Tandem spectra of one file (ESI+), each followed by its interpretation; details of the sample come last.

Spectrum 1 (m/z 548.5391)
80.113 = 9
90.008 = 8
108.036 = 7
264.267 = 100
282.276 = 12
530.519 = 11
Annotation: Composition C36H70NO2+; not identified further. Another ion of the same compound would help confirm this.
Assigned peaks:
  264.267 C18H34N+

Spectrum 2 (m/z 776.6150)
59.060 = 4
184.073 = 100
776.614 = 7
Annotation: PC 35:0, C43H86NO8P, [M+H]+; phosphatidylcholine by its class-specific fragments.
Assigned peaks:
  184.073 C5H15NO4P+
  776.614 C43H87NO8P+ precursor

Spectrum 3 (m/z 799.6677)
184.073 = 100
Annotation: Likely formula C46H91N2O6P ([M+H]+, ion C46H92N2O6P+). Class: Sphingolipids.
Assigned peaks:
  184.073 C5H15NO4P+

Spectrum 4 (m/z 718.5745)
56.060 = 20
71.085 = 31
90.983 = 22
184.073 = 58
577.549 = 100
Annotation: Level 4: C40H81NO7P+.
Assigned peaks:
  71.085 C5H11+
  184.073 C5H15NO4P+

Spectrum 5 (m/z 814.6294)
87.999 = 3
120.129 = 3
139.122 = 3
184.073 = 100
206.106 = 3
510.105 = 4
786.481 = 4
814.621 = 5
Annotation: Level 3: PC 38:2 | C46H88NO8P | [M+H]+. Only the total of carbons and double bonds is known.
Assigned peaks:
  184.073 C5H15NO4P+
  814.621 C46H89NO8P+ precursor

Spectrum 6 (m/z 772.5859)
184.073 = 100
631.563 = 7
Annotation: Composition C43H83NO8P+; not identified further. Class: Glycerophospholipids.
Assigned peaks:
  184.073 C5H15NO4P+
  631.563 C41H75O4+

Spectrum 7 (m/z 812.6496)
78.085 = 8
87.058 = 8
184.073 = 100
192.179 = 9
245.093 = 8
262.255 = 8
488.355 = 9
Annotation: Precursor ion composition C47H91NO7P+; no structure assigned.
Assigned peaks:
  184.073 C5H15NO4P+
  245.093 C11H18O4P+

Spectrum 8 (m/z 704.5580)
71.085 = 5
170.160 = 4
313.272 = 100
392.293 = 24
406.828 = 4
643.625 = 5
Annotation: Composition C39H79NO7P+; not identified further. Class: Glycerophospholipids.
Assigned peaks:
  71.085 C5H11+
  313.272 C19H37O3+

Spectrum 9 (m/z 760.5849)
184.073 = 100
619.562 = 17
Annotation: Composition C42H83NO8P+; not identified further. Class: Glycerophospholipids.
Assigned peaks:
  184.073 C5H15NO4P+
  619.562 C40H75O4+

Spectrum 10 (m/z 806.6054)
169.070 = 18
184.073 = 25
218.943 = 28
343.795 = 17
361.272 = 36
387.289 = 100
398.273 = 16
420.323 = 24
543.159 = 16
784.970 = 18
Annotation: Composition C47H85NO7P+; not identified further. Class: Glycerophospholipids.
Assigned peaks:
  184.073 C5H15NO4P+
  361.272 C23H37O3+
  387.289 C25H39O3+

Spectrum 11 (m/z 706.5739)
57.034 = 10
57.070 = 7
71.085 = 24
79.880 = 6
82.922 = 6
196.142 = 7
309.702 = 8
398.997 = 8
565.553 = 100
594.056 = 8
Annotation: Composition C39H81NO7P+; not identified further. Class: Glycerophospholipids.
Assigned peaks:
  57.034 C3H5O+
  57.070 C4H9+
  71.085 C5H11+
  565.553 C37H73O3+

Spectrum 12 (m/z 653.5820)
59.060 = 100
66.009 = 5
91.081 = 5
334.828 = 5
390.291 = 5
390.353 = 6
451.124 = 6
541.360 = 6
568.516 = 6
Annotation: Composition C39H77N2O5+; not identified further. Another ion of the same compound would help confirm this.
Assigned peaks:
  59.060 C2H7N2+

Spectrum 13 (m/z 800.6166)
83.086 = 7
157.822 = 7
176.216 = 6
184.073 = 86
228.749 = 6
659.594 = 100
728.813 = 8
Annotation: Composition C45H87NO8P+; not identified further. Class: Glycerophospholipids.
Assigned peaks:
  83.086 C6H11+
  184.073 C5H15NO4P+
  659.594 C43H79O4+

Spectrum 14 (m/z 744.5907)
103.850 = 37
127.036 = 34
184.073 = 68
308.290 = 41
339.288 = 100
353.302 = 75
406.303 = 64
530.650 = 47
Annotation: Lipid: PC O-34:2 (C42H82NO7P, [M+H]+). Sum composition; the individual chains are not resolved.
Assigned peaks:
  184.073 C5H15NO4P+
  339.288 C21H39O3+
  353.302 C22H41O3+

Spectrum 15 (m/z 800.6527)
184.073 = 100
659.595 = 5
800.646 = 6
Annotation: Lipid: PC O-38:2 (C46H90NO7P, [M+H]+). Sum composition; the individual chains are not resolved.
Assigned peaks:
  184.073 C5H15NO4P+
  659.595 C43H79O4+
  800.646 C46H91NO7P+ precursor

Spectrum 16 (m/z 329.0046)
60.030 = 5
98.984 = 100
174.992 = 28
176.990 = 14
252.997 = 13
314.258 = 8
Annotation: Likely formula C10H14N2O4S2 ([M+K]+, ion C10H14KN2O4S2+). Class: Benzene and substituted derivatives.
Assigned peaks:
  98.984 C2H4KO2+

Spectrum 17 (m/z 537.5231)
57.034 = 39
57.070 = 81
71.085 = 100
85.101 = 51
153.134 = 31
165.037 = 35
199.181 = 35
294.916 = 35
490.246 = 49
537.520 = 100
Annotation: Composition C35H69O3+; not identified further. Another ion of the same compound would help confirm this.
Assigned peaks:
  57.034 C3H5O+
  57.070 C4H9+
  71.085 C5H11+
  85.101 C6H13+
  537.520 C35H69O3+ precursor

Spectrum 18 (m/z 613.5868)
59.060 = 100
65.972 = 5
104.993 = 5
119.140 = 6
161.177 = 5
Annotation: Composition C37H77N2O4+; not identified further. Another ion of the same compound would help confirm this.
Assigned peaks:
  59.060 C2H7N2+

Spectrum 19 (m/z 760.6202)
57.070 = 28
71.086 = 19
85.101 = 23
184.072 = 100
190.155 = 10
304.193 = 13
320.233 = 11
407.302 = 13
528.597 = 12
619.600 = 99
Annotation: Composition C43H87NO7P+; not identified further. Class: Glycerophospholipids.
Assigned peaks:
  57.070 C4H9+
  71.086 C5H11+
  85.101 C6H13+
  184.072 C5H15NO4P+
  320.233 C16H35NO3P+
  407.302 C24H41NO4+•
  619.600 C41H79O3+

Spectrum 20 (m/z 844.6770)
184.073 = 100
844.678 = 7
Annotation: phosphatidylcholine; PC 40:1; C48H94NO8P; [M+H]+. Only the total of carbons and double bonds is known.
Assigned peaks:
  184.073 C5H15NO4P+
  844.678 C48H95NO8P+ precursor

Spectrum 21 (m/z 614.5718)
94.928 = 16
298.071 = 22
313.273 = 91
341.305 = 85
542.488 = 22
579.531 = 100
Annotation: Composition C37H76NO5+; not identified further. Class: Glycerolipids.
Assigned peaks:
  313.273 C19H37O3+
  341.305 C21H41O3+
  579.531 C37H71O4+

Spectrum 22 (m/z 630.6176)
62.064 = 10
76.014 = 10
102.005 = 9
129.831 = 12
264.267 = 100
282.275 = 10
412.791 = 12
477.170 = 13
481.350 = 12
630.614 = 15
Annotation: Tentative composition C42H80NO2+. Class: Sphingolipids.
Assigned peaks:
  264.267 C18H34N+
  630.614 C42H80NO2+ precursor

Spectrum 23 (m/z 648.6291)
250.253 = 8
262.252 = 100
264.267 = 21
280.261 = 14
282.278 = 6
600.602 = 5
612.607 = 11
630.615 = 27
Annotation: Likely formula C42H81NO3 ([M+H]+, ion C42H82NO3+).
Assigned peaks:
  250.253 C17H32N+
  262.252 C18H32N+
  264.267 C18H34N+
  280.261 C18H34NO+
  282.278 C18H36NO+
  612.607 C42H78NO+
  630.615 C42H80NO2+

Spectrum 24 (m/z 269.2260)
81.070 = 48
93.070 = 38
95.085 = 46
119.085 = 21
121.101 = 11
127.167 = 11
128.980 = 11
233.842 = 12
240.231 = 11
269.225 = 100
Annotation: Composition C20H29+; not identified further. Possibly formed in the source.
Assigned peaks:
  81.070 C6H9+
  93.070 C7H9+
  95.085 C7H11+
  119.085 C9H11+
  121.101 C9H13+
  269.225 C20H29+ precursor

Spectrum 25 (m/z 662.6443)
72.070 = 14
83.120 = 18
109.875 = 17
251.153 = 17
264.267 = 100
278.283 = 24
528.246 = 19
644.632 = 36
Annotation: Likely formula C43H83NO3 ([M+H]+, ion C43H84NO3+). Class: Sphingolipids.
Assigned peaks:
  264.267 C18H34N+
  278.283 C19H36N+
  644.632 C43H82NO2+

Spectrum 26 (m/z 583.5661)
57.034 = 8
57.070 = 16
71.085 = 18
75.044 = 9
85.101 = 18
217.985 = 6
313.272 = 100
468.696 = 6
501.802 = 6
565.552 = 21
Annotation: Composition C37H75O4+; not identified further. Class: Glycerolipids.
Assigned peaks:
  57.034 C3H5O+
  57.070 C4H9+
  71.085 C5H11+
  75.044 C3H7O2+
  85.101 C6H13+
  313.272 C19H37O3+
  565.552 C37H73O3+

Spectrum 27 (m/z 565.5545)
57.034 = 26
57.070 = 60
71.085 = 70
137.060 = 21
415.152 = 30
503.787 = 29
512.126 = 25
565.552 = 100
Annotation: Composition C37H73O3+; not identified further. Another ion of the same compound would help confirm this.
Assigned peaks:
  57.034 C3H5O+
  57.070 C4H9+
  71.085 C5H11+
  565.552 C37H73O3+ precursor

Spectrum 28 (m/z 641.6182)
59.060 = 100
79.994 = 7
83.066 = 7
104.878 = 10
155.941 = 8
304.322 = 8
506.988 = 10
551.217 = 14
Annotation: Composition C39H81N2O4+; not identified further. Another ion of the same compound would help confirm this.
Assigned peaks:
  59.060 C2H7N2+

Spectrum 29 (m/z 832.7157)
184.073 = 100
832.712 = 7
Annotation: Lipid PC O-40:0 (C48H98NO7P, [M+H]+); chains and positions are not fixed.
Assigned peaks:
  184.073 C5H15NO4P+
  832.712 C48H99NO7P+ precursor

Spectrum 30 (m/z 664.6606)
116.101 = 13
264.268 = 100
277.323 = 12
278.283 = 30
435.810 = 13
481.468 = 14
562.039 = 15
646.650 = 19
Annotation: Likely formula C43H85NO3 ([M+H]+, ion C43H86NO3+). Class: Sphingolipids.
Assigned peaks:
  264.268 C18H34N+
  278.283 C19H36N+
  646.650 C43H84NO2+

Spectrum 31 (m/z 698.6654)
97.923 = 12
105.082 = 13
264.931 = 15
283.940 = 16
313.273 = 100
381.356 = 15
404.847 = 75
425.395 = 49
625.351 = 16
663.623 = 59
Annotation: Precursor ion composition C43H88NO5+; no structure assigned.
Assigned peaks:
  313.273 C19H37O3+
  663.623 C43H83O4+

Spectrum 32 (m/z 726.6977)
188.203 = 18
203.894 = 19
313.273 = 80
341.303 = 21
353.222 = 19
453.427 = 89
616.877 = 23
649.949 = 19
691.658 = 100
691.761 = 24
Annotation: Composition C45H92NO5+; not identified further. Class: Glycerolipids.
Assigned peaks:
  313.273 C19H37O3+
  341.303 C21H41O3+
  453.427 C29H57O3+
  691.658 C45H87O4+

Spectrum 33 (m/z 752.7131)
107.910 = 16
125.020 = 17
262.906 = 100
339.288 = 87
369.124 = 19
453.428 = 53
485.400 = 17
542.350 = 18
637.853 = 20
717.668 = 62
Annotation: [M+NH4]+ of DG 18:1_26:0, C47H90O5 (rule-based lipid annotation).
Assigned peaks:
  339.288 C21H39O3+
  453.428 C29H57O3+

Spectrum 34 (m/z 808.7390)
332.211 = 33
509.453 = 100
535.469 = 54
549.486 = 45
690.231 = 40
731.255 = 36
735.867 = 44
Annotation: Tentative composition C50H98NO6+.
Assigned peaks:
  509.453 C32H61O4+
  535.469 C34H63O4+
  549.486 C35H65O4+

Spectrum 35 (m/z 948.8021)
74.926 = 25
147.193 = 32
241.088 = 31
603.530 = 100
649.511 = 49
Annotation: Composition C61H106NO6+; not identified further. Class: Glycerolipids.
Assigned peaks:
  241.088 C18H11N+•
  603.530 C39H71O4+

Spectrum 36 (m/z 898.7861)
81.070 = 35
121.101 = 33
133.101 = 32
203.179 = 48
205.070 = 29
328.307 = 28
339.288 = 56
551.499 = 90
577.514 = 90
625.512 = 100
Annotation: Level 3: TG 54:5 | C57H100O6 | [M+NH4]+. Only the total of carbons and double bonds is known.
Assigned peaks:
  81.070 C6H9+
  121.101 C9H13+
  133.101 C10H13+
  203.179 C15H23+
  205.070 C8H13O6+
  339.288 C21H39O3+
  551.499 C35H67O4+
  577.514 C37H69O4+

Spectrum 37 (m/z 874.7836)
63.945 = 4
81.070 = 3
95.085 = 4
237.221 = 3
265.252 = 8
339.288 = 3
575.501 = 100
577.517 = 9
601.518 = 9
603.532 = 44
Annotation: Lipid: TG 52:3 (C55H100O6, [M+NH4]+).
Assigned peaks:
  265.252 C18H33O+
  575.501 C37H67O4+
  577.517 C37H69O4+
  601.518 C39H69O4+
  603.532 C39H71O4+

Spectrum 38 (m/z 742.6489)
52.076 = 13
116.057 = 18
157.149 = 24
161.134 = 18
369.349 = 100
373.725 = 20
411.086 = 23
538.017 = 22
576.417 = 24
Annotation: Lipid: CE 24:6 (C51H80O2, [M+NH4]+).
Assigned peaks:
  369.349 C27H45+

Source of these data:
Organism or sample type: Homo sapiens
MS platform: Thermo Q Exactive Orbitrap
Preparation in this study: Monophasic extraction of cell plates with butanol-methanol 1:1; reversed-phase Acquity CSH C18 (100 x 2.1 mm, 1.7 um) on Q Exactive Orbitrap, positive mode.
Run details: extract: butanol-methanol 1:1; material: prostate cancer cells; strain: CWR22res; genotype: empty vector control; chromatography: Reversed phase; Acquity CSH C18 (100 x 2.1mm, 1.7um)
Study: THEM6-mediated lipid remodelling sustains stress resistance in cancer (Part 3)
